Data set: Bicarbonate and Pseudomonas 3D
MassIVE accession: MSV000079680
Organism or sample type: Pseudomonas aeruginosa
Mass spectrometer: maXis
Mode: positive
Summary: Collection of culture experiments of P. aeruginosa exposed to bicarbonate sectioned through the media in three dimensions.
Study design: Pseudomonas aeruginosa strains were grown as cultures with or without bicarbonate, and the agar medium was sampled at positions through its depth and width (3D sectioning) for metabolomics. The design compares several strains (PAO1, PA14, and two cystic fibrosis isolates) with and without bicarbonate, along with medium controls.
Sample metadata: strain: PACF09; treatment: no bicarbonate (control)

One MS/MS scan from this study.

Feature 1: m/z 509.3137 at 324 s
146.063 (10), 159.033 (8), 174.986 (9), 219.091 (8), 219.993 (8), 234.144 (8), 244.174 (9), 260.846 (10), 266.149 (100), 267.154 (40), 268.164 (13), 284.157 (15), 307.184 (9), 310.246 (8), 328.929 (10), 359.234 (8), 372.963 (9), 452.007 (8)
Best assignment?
The ion is C32H42N2NaO2+. Another ion of the same compound would help confirm this. Confidence 0.95.
Peaks:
- 219.091: C15H11N2+
- 266.149: C16H21NNaO+
- 284.157: C22H20+•
